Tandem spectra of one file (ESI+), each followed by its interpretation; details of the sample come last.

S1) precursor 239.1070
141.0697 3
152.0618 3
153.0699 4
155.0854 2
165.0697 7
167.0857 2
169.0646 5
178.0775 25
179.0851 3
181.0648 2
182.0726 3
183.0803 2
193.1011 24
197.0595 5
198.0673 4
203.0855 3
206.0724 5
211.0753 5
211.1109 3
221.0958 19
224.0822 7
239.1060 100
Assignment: Composition C16H15O2+; not identified further. Energy setting: 27.5.
Annotated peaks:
141.0697 C11H9+ (loss of C5H6O2)
152.0618 C12H8+•
153.0699 C12H9+ (loss of C4H6O2)
155.0854 C12H11+ (loss of C4H4O2)
165.0697 C13H9+ (loss of C3H6O2)
167.0857 C13H11+ (loss of C3H4O2)
169.0646 C12H9O+ (loss of C4H6O)
178.0775 C14H10+•
179.0851 C14H11+ (loss of C2H4O2)
181.0648 C13H9O+ (loss of C3H6O)
182.0726 C13H10O+•
183.0803 C13H11O+ (loss of C3H4O)
193.1011 C15H13+ (loss of CH2O2)
197.0595 C13H9O2+ (loss of C3H6)
198.0673 C13H10O2+•
203.0855 C16H11+ (loss of 2 H2O)
206.0724 C15H10O+•
211.0753 C14H11O2+ (loss of C2H4)
221.0958 C16H13O+ (loss of H2O)
239.1060 C16H15O2+ (precursor)

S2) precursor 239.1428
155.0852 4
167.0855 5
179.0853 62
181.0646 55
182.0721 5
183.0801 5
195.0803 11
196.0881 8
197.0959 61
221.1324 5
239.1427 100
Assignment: Composition C17H19O+; not identified further. Energy setting: 27.5.
Annotated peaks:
155.0852 C12H11+ (loss of C5H8O)
167.0855 C13H11+ (loss of C4H8O)
179.0853 C14H11+ (loss of C3H8O)
181.0646 C13H9O+ (loss of C4H10)
183.0801 C13H11O+ (loss of C4H8)
195.0803 C14H11O+ (loss of C3H8)
196.0881 C14H12O+•
197.0959 C14H13O+ (loss of C3H6)
221.1324 C17H17+ (loss of H2O)
239.1427 C17H19O+ (precursor)

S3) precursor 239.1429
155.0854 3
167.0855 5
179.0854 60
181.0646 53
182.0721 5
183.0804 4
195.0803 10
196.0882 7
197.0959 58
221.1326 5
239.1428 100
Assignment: Composition C17H19O+; not identified further. Energy setting: 27.5.
Annotated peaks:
155.0854 C12H11+ (loss of C5H8O)
167.0855 C13H11+ (loss of C4H8O)
179.0854 C14H11+ (loss of C3H8O)
181.0646 C13H9O+ (loss of C4H10)
183.0804 C13H11O+ (loss of C4H8)
195.0803 C14H11O+ (loss of C3H8)
196.0882 C14H12O+•
197.0959 C14H13O+ (loss of C3H6)
221.1326 C17H17+ (loss of H2O)
239.1428 C17H19O+ (precursor)

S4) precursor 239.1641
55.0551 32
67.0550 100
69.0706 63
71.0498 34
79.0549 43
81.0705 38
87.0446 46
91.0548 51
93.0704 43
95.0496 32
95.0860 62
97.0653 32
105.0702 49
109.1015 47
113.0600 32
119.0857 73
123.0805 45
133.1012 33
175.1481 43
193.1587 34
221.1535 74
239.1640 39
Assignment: Composition C14H23O3+; not identified further. Energy setting: 27.5.
Annotated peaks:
55.0551 C4H7+ (loss of C10H16O3)
67.0550 C5H7+ (loss of C9H16O3)
69.0706 C5H9+ (loss of C9H14O3)
71.0498 C4H7O+ (loss of C10H16O2)
79.0549 C6H7+ (loss of C8H16O3)
81.0705 C6H9+ (loss of C8H14O3)
87.0446 C4H7O2+ (loss of C10H16O)
91.0548 C7H7+ (loss of C7H16O3)
93.0704 C7H9+ (loss of C7H14O3)
95.0496 C6H7O+ (loss of C8H16O2)
95.0860 C7H11+ (loss of C7H12O3)
97.0653 C6H9O+ (loss of C8H14O2)
105.0702 C8H9+ (loss of C6H14O3)
109.1015 C8H13+ (loss of C6H10O3)
113.0600 C6H9O2+ (loss of C8H14O)
119.0857 C9H11+ (loss of C5H12O3)
123.0805 C8H11O+ (loss of C6H12O2)
133.1012 C10H13+ (loss of C4H10O3)
175.1481 C13H19+ (loss of CH2O2 + H2O)
193.1587 C13H21O+ (loss of CH2O2)
221.1535 C14H21O2+ (loss of H2O)
239.1640 C14H23O3+ (precursor)

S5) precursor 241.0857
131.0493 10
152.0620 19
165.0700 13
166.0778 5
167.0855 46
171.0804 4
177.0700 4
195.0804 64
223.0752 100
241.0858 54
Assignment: Composition C15H13O3+; not identified further. Energy setting: 27.5.
Annotated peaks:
131.0493 C9H7O+ (loss of C6H6O2)
152.0620 C12H8+•
165.0700 C13H9+ (loss of C2H4O3)
167.0855 C13H11+ (loss of C2H2O3)
171.0804 C12H11O+ (loss of C3H2O2)
177.0700 C14H9+ (loss of CH2O2 + H2O)
195.0804 C14H11O+ (loss of CH2O2)
223.0752 C15H11O2+ (loss of H2O)
241.0858 C15H13O3+ (precursor)
